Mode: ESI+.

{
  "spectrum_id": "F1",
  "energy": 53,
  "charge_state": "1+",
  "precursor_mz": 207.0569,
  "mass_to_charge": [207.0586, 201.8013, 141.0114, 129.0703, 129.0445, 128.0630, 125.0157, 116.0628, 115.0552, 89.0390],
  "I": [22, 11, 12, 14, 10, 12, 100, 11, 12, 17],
  "assignment": ["precursor", "", "C7H6ClO+ (C5H6 lost)", "C10H9+ (C2H3ClO lost)", "", "C10H8+•", "C7H6Cl+ (C5H6O lost)", "C9H8+•", "C9H7+ (C3H5ClO lost)", "C7H5+ (C5H7ClO lost)"]
}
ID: Ion formula C12H12ClO+; adduct and structure open. Retention time: 1600 s.

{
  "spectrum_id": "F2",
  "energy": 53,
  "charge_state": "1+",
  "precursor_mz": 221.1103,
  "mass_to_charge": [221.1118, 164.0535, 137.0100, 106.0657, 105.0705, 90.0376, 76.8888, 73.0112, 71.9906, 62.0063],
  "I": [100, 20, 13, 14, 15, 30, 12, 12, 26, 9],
  "assignment": ["precursor", "C9H10NS+ (C3H7N lost)", "", "C7H8N+ (C5H9NS lost)", "C8H9+ (C4H8N2S lost)", "C3H8NS+ (C9H9N lost)", "", "C3H5S+ (C9H12N2 lost)", "C2H2NS+ (C10H15N lost)", "CH4NS+ (C11H13N lost)"]
}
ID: Level 3: C12H16N2S | [M+H]+ | Xylazine or isomer | C1CCN=C(Nc2c(C)cccc2C)S1. Retention time: 1570 s.

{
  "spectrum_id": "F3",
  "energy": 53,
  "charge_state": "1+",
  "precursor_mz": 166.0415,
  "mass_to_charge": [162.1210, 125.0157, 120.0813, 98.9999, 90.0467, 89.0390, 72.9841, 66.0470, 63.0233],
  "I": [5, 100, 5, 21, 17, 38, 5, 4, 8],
  "assignment": ["", "C7H6Cl+ (C2H3N lost)", "", "C5H4Cl+ (C4H5N lost)", "C7H6+•", "C7H5+ (C2H4ClN lost)", "C3H2Cl+ (C6H7N lost)", "", "C5H3+ (C4H6ClN lost)"]
}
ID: Ion formula C9H9ClN+; adduct and structure open. Retention time: 1557 s.

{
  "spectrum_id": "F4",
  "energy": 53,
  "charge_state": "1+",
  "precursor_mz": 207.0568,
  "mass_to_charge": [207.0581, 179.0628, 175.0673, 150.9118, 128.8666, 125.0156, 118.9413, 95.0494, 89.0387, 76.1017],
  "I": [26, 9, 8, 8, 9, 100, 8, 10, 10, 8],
  "assignment": ["precursor", "C11H12Cl+ (CO lost)", "", "", "", "C7H6Cl+ (C5H6O lost)", "", "C6H7O+ (C6H5Cl lost)", "C7H5+ (C5H7ClO lost)", ""]
}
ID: Ion formula C12H12ClO+; adduct and structure open. Retention time: 1576 s.

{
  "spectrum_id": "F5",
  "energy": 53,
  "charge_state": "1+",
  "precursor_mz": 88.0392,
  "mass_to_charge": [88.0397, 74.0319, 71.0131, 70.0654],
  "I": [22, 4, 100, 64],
  "assignment": ["precursor", "", "C3H3O2+ (NH3 lost)", ""]
}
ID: Ion formula C3H6NO2+; adduct and structure open. Retention time: 1590 s.

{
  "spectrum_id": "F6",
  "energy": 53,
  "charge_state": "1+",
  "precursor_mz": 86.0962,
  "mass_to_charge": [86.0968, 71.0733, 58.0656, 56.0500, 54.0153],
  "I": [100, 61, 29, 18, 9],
  "assignment": ["precursor", "", "C3H8N+ (C2H4 lost)", "C3H6N+ (C2H6 lost)", ""]
}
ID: Ion formula C5H12N+; adduct and structure open. Retention time: 1577 s.

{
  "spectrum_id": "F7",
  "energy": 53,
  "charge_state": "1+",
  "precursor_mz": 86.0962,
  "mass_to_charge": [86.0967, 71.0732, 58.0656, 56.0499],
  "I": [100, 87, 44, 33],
  "assignment": ["precursor", "", "C3H8N+ (C2H4 lost)", "C3H6N+ (C2H6 lost)"]
}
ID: Ion formula C5H12N+; adduct and structure open. Class: Organonitrogen compounds. Retention time: 1600 s.

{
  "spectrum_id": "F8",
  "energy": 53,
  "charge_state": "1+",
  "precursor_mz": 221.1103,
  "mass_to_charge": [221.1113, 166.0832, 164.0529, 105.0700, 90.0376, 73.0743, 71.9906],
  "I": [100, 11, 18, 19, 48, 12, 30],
  "assignment": ["precursor", "", "C9H10NS+ (C3H7N lost)", "C8H9+ (C4H8N2S lost)", "C3H8NS+ (C9H9N lost)", "", "C2H2NS+ (C10H15N lost)"]
}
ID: Xylazine, Cc1cccc(C)c1NC1=NCCCS1 or a close isomer (C12H16N2S, [M+H]+). Class: Benzene and substituted derivatives. Retention time: 1593 s.
Ranked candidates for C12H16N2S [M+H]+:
Xylazine, Cc1cccc(C)c1NC1=NCCCS1 0.46
not listed 0.54

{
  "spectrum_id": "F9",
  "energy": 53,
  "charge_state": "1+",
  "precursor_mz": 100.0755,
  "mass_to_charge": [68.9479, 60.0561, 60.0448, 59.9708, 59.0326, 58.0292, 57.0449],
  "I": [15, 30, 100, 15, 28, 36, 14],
  "assignment": ["", "", "C2H6NO+ (C3H4 lost)", "", "", "C2H4NO+ (C3H6 lost)", ""]
}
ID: Ion formula C5H10NO+; adduct and structure open. Retention time: 1563 s.

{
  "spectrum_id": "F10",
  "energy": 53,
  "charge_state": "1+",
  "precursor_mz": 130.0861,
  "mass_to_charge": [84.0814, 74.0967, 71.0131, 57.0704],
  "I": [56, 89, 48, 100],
  "assignment": ["C5H10N+ (CH2O2 lost)", "C4H12N+ (C2O2 lost)", "C3H3O2+ (C3H9N lost)", "C4H9+ (C2H3NO2 lost)"]
}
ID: Ion formula C6H12NO2+; adduct and structure open. Retention time: 1586 s.
Ranked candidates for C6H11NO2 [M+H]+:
Pipecolic acid, O=C(O)C1CCCCN1 0.11
not listed 0.89

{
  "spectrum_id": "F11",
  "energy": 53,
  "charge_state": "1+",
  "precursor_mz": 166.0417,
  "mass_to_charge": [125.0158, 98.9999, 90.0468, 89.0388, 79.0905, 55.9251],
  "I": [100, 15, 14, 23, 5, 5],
  "assignment": ["C7H6Cl+ (C2H3N lost)", "C5H4Cl+ (C4H5N lost)", "C7H6+•", "C7H5+ (C2H4ClN lost)", "", ""]
}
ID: Ion formula C9H9ClN+; adduct and structure open. Retention time: 1580 s.

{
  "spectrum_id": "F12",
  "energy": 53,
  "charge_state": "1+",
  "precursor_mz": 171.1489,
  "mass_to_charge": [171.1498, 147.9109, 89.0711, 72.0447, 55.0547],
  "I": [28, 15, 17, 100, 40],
  "assignment": ["precursor", "", "C3H9N2O+ (C6H10 lost)", "C3H6NO+ (C6H13N lost)", "C4H7+ (C5H12N2O lost)"]
}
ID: Ion C9H19N2O+, likely [M+H]+ of C9H18N2O; structure open. Retention time: 1590 s.
Ranked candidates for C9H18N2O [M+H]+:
3-Cyclohexyl-1,1-dimethylurea, CN(C)C(=O)NC1CCCCC1 0.33
N,N,4,4,6-pentamethyl-5,6-dihydro-1,3-oxazin-2-amine, CC1CC(C)(C)N=C(N(C)C)O1 0.05
not listed 0.62

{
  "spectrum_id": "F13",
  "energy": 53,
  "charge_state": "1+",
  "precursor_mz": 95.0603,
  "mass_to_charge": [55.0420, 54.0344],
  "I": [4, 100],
  "assignment": ["", "C3H4N+ (C2H3N lost)"]
}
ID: Ion formula C5H7N2+; adduct and structure open. Retention time: 1599 s.

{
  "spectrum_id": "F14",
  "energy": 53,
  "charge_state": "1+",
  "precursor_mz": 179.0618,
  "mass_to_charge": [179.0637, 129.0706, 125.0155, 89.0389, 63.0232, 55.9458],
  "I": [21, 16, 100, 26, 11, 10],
  "assignment": ["precursor", "C10H9+ (CH3Cl lost)", "C7H6Cl+ (C4H6 lost)", "C7H5+ (C4H7Cl lost)", "C5H3+ (C6H9Cl lost)", ""]
}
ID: Ion formula C11H12Cl+; adduct and structure open. Retention time: 1557 s.

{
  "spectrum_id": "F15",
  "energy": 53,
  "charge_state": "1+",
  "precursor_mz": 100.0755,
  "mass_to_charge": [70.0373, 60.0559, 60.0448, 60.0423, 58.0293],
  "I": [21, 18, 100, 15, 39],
  "assignment": ["", "", "C2H6NO+ (C3H4 lost)", "", "C2H4NO+ (C3H6 lost)"]
}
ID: Ion formula C5H10NO+; adduct and structure open. Retention time: 1587 s.

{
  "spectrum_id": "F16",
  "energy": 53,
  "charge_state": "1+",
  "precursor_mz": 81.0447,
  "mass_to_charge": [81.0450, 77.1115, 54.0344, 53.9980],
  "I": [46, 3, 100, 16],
  "assignment": ["precursor", "", "C3H4N+ (HCN lost)", ""]
}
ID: Ion C4H5N2+, likely [M+H]+ of C4H4N2; structure open. Retention time: 1603 s.
Ranked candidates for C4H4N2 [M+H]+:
Pyrimidine, c1cncnc1 0.37
Pyrazine, c1cnccn1 0.21
Pyridazine, c1ccnnc1 0.07
not listed 0.35

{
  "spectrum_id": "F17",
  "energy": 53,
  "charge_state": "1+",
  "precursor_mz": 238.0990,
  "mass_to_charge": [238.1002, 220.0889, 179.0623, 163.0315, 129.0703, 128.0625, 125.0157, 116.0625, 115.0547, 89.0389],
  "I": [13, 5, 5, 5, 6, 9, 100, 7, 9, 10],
  "assignment": ["precursor", "", "", "C10H8Cl+ (C3H9NO lost)", "C10H9+ (C3H8ClNO lost)", "", "C7H6Cl+ chlorobenzyl", "", "C9H7+ (C4H10ClNO lost)", "C7H5+ (C6H12ClNO lost)"]
}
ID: C13H16ClNO, seen as [M+H]+. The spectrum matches Ketamine, CNC1(c2ccccc2Cl)CCCCC1=O (MSI level 2). Retention time: 1603 s.

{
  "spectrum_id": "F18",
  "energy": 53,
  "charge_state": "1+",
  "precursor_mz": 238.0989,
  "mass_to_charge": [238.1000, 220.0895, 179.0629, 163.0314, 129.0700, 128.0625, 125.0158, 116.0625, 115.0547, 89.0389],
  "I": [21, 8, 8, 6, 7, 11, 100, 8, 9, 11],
  "assignment": ["precursor", "", "", "C10H8Cl+ (C3H9NO lost)", "C10H9+ (C3H8ClNO lost)", "C10H8+•", "C7H6Cl+ chlorobenzyl", "", "C9H7+ (C4H10ClNO lost)", "C7H5+ (C6H12ClNO lost)"]
}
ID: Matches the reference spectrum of Ketamine. Formula C13H16ClNO, ion [M+H]+, structure CNC1(c2ccccc2Cl)CCCCC1=O. Retention time: 1580 s.

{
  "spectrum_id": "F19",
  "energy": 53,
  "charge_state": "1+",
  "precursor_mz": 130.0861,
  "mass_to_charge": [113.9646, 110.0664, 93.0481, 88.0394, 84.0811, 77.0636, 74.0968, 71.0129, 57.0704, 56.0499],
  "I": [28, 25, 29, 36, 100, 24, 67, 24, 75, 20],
  "assignment": ["", "", "", "C3H6NO2+ (C3H6 lost)", "C5H10N+ (CH2O2 lost)", "", "C4H12N+ (C2O2 lost)", "C3H3O2+ (C3H9N lost)", "C4H9+ (C2H3NO2 lost)", "C3H6N+ (C3H6O2 lost)"]
}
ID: Ion C6H12NO2+, likely [M+H]+ of C6H11NO2; structure open. Retention time: 1563 s.
Ranked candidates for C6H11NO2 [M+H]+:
Pipecolic acid, O=C(O)C1CCCCN1 0.16
2-iminohexanoic acid, CCCCC(=N)C(=O)O 0.04
not listed 0.80

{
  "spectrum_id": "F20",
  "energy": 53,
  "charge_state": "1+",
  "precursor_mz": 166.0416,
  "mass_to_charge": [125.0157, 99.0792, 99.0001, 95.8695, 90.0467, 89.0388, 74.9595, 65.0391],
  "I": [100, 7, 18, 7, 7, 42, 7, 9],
  "assignment": ["C7H6Cl+ (C2H3N lost)", "", "C5H4Cl+ (C4H5N lost)", "", "", "C7H5+ (C2H4ClN lost)", "", "C5H5+ (C4H4ClN lost)"]
}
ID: Ion formula C9H9ClN+; adduct and structure open. Class: Benzene and substituted derivatives. Retention time: 1604 s.

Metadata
Organism or sample type: Rattus norvegicus
Instrument: Thermo Q Exactive Orbitrap
Study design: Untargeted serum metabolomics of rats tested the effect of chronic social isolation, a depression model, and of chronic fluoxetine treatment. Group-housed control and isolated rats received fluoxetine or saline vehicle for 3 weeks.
Sample metadata: treatment: vehicle (saline); health: chronic social isolation (depression model); time: 3 weeks treatment; material: serum; group: Chronic social isolation
Project: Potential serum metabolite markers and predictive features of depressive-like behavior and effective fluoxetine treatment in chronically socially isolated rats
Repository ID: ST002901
